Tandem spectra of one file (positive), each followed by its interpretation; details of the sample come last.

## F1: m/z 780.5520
125.0010 = 6
129.1043 = 4
180.9882 = 5
184.0739 = 100 = C5H15NO4P+
185.0779 = 6
186.0825 = 5
195.0995 = 4
233.1889 = 4 = C16H25O+
386.7642 = 5
449.9679 = 4
548.9746 = 5
599.3019 = 5
627.6599 = 4
660.1573 = 4
693.9932 = 8
694.0601 = 4
736.0499 = 5
780.5499 = 30 = precursor
Call: Level 3: PC 36:5 | C44H78NO8P | [M+H]+. Only the total of carbons and double bonds is known. Retention 8.8 min.

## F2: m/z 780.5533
86.0979 = 14
87.0983 = 6
120.0774 = 6
124.9993 = 12 = C2H6O4P+
184.0739 = 100 = C5H15NO4P+
206.1741 = 6 = C10H24NO3+
286.7693 = 6
335.0868 = 6
454.6700 = 7
561.9986 = 6
619.3263 = 9
693.7354 = 9
694.0005 = 15
730.4908 = 6
736.0491 = 8
745.3547 = 7
748.4621 = 7
780.5634 = 11
Call: Level 3: PC 36:5 | C44H78NO8P | [M+H]+. Retention 8.0 min.

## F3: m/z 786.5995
83.0202 = 3
97.0621 = 4
184.0738 = 100 = C5H15NO4P+
185.0804 = 5 = C9H13O4+
212.8598 = 4
320.0713 = 4
413.7204 = 3
467.7576 = 3
692.0939 = 3
749.4958 = 3
784.5748 = 4
786.6014 = 9 = precursor
Call: phosphatidylcholine; PC 36:2; C44H84NO8P; [M+H]+. Retention 8.9 min.

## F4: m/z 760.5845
86.0961 = 7 = C5H12N+
124.9996 = 3
184.0734 = 100 = C5H15NO4P+
185.0771 = 8
757.5520 = 5
758.5831 = 10
760.5879 = 11 = precursor
Call: Lipid: PC 34:1 (C42H82NO8P, [M+H]+). Sum composition; the individual chains are not resolved. Retention 11.7 min.

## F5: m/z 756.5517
80.9500 = 4
184.0731 = 100 = C5H15NO4P+
185.0395 = 5
297.0396 = 3
303.1850 = 3
305.7487 = 4
321.9827 = 3
364.2821 = 3
402.6917 = 4
411.2221 = 3
414.8190 = 4
456.2338 = 3
519.0436 = 3
525.4605 = 3
597.2144 = 3
669.8519 = 3
724.3680 = 4
756.5534 = 16 = precursor
Call: phosphatidylcholine; PC 34:3; C42H78NO8P; [M+H]+. Only the total of carbons and double bonds is known. Retention 9.5 min.

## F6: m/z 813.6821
125.0010 = 25
136.0789 = 7
144.0800 = 7 = C10H10N+
151.8448 = 11
167.0816 = 6 = C8H11N2O2+
184.0737 = 100 = C5H15NO4P+
199.2083 = 6
223.0709 = 6
227.2021 = 6
280.1814 = 6
300.0828 = 6
333.2280 = 6
434.2746 = 8
491.7632 = 7
543.5825 = 6
740.5009 = 6
809.5899 = 6
813.6825 = 16 = precursor
Call: Level 3: SM 42:2;O2 | C47H93N2O6P | [M+H]+. Sum composition; the individual chains are not resolved. Retention 8.4 min.

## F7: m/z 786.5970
86.0984 = 21
109.0990 = 7
184.0747 = 100 = C12H10NO+
185.0763 = 12
191.0537 = 8
249.9879 = 7
308.2934 = 7 = C20H38NO+
311.7441 = 10
374.9128 = 7
493.1054 = 7
581.2619 = 10
583.2069 = 8
676.7339 = 10
679.7919 = 8
683.1288 = 8
782.5490 = 9
784.5862 = 14
786.5990 = 20 = precursor
Call: phosphatidylcholine; PC 36:2; C44H84NO8P; [M+H]+. Sum composition; the individual chains are not resolved. Retention 8.3 min.

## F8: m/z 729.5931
80.9479 = 5
82.9447 = 4
125.0006 = 11 = C2H6O4P+
183.2115 = 4 = C13H27+
184.0731 = 100 = C5H15NO4P+
185.0801 = 6
186.9117 = 4
263.2605 = 4
274.9747 = 4
380.7888 = 4
441.2635 = 4
503.3257 = 5 = C25H48N2O6P+
671.0389 = 4
685.4290 = 4
688.0142 = 4
703.3395 = 4
726.5476 = 4
729.5822 = 19 = precursor
Call: [M+H]+ of SM 36:2;O2, C41H81N2O6P (rule-based lipid annotation). Only the total of carbons and double bonds is known. Retention 10.8 min.

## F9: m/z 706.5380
184.0733 = 100 = C5H15NO4P+
185.0783 = 5
663.4498 = 6
703.5787 = 4
706.5443 = 23 = precursor
Call: Level 3: PC 30:0 | C38H76NO8P | [M+H]+. Retention 11.9 min.

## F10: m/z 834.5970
86.0974 = 4
125.0013 = 3
184.0747 = 100 = C12H10NO+
185.0763 = 6
254.9810 = 3
478.3361 = 5
807.5641 = 4
807.9988 = 5
830.4880 = 3
830.5508 = 3
832.5825 = 6
834.6049 = 14 = precursor
Call: phosphatidylcholine; PC 40:6; C48H84NO8P; [M+H]+. Retention 11.1 min.

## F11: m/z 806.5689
125.0022 = 10
165.0911 = 7 = C10H13O2+
175.0291 = 7
184.0741 = 100 = C5H15NO4P+
185.0793 = 8
190.1073 = 12 = C8H16NO4+
262.9636 = 12
267.0135 = 8
284.0023 = 9
292.8148 = 9
314.2542 = 7
328.1399 = 11
487.8397 = 8
567.6693 = 8
575.2195 = 7
673.8667 = 8
746.0015 = 7
806.5685 = 21 = precursor
Call: Level 3: PC 38:6 | C46H80NO8P | [M+H]+. Sum composition; the individual chains are not resolved. Retention 9.1 min.

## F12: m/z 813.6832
84.0824 = 4
104.1077 = 10 = C5H14NO+
125.0014 = 3
184.0333 = 4
184.0734 = 100 = C5H15NO4P+
185.0717 = 9
297.3515 = 5 = C21H45+
304.7939 = 3
373.8299 = 4
437.9768 = 4
474.2632 = 4
524.6726 = 4
542.0767 = 4
542.7312 = 4
593.0395 = 4
671.0229 = 4
810.5947 = 5
813.6827 = 16 = precursor
Call: Lipid: SM 42:2;O2 (C47H93N2O6P, [M+H]+). Sum composition; the individual chains are not resolved. Retention 9.0 min.

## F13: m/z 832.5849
95.0850 = 4 = C7H11+
104.1112 = 4
125.0007 = 13 = C2H6O4P+
126.0045 = 8
143.0532 = 3
146.9824 = 6
149.1346 = 3
184.0733 = 100 = C5H15NO4P+
185.0783 = 9
302.9973 = 5
361.0150 = 4
497.2933 = 4
624.5109 = 6 = C37H71NO4P+
674.9922 = 4
770.5074 = 7
828.5624 = 6
829.6532 = 5
832.5872 = 18 = precursor
Call: Lipid PC 40:7 (C48H82NO8P, [M+H]+); chains and positions are not fixed. Estimated probability 0.92. Retention 11.2 min.

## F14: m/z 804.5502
86.0970 = 5 = C5H12N+
125.0001 = 6 = C2H6O4P+
184.0736 = 100 = C5H15NO4P+
185.0761 = 6
801.6898 = 4
804.5543 = 8 = precursor
Call: Lipid PC 38:7 (C46H78NO8P, [M+H]+); chains and positions are not fixed. Estimated probability 0.93. Retention 11.8 min.

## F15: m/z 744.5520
123.0419 = 4
125.0001 = 7 = C2H6O4P+
127.0061 = 5
171.9897 = 7
184.0733 = 100 = C5H15NO4P+
233.0200 = 4 = C8H10O6P+
248.9895 = 5
416.7812 = 4
465.6658 = 5
507.5863 = 4 = C36H75+
561.1766 = 6
602.5300 = 6 = C35H73NO4P+
615.5847 = 5
643.5353 = 5
740.4152 = 5
741.4352 = 20
742.4335 = 4
742.4589 = 5
Call: Ion formula C41H79NO8P+; adduct and structure open. Estimated probability 0.99. Retention 11.0 min.

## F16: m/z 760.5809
124.9991 = 3
173.0077 = 4
184.0731 = 100 = C5H15NO4P+
185.0757 = 10
186.0795 = 7
303.8044 = 5
347.7286 = 4
482.1694 = 4
570.6112 = 4
611.7276 = 3
647.1635 = 3
757.5532 = 8
757.6183 = 4
758.5724 = 7
Call: Fragments are those of a phosphatidylcholine. Mass fits PC 34:1, C42H82NO8P, as [M+H]+. Sum composition; the individual chains are not resolved. Retention 10.1 min.

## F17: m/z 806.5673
83.0228 = 5
86.0961 = 7 = C5H12N+
98.9846 = 8 = H4O4P+
124.9982 = 13
169.1045 = 3
184.0744 = 100
184.1721 = 4
185.0755 = 12
223.9428 = 5
294.0505 = 4
521.5363 = 5
527.5867 = 5
577.1777 = 5
625.4623 = 4
673.0776 = 4
731.5196 = 4
777.5239 = 4
806.5727 = 18 = precursor
Call: phosphatidylcholine; PC 38:6; C46H80NO8P; [M+H]+. Retention 9.8 min.

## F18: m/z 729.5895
80.9486 = 3
83.0222 = 3
125.0001 = 10 = C2H6O4P+
125.1636 = 3
133.9363 = 4
134.0952 = 4
146.9586 = 4 = C2N2O4P+
153.0137 = 4
184.0739 = 100 = C5H15NO4P+
185.0777 = 12
246.1388 = 4
372.7255 = 4
497.2870 = 4
559.1531 = 4
563.2615 = 4
581.5450 = 5
626.8364 = 3
729.5892 = 11 = precursor
Call: sphingomyelin; SM 36:2;O2; C41H81N2O6P; [M+H]+. Only the total of carbons and double bonds is known. Retention 10.0 min.

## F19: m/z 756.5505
124.9983 = 11
139.0818 = 3
149.0090 = 4
149.0265 = 3
177.0831 = 3
184.0738 = 100 = C5H15NO4P+
185.0774 = 11
195.0064 = 3
248.1585 = 3
432.7608 = 3
470.6747 = 3
543.2507 = 3
583.5871 = 4
632.2767 = 3
663.1751 = 4
731.6526 = 3
734.0927 = 3
756.5555 = 15 = precursor
Call: PC 34:3, C42H78NO8P, [M+H]+; phosphatidylcholine by its class-specific fragments. Sum composition; the individual chains are not resolved. Retention 10.0 min.

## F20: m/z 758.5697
124.9997 = 6 = C2H6O4P+
184.0738 = 100 = C5H15NO4P+
185.0772 = 6
758.5698 = 37 = precursor
Call: Fragments are those of a phosphatidylcholine. Mass fits PC 34:2, C42H80NO8P, as [M+H]+. Retention 12.1 min.

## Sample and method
Mass spectrometer: maXis 4G
Run type: blank
Project: Nobel twin study blood plasma
Keywords: blood, serum, twins, NAFLD, Cirrhosis
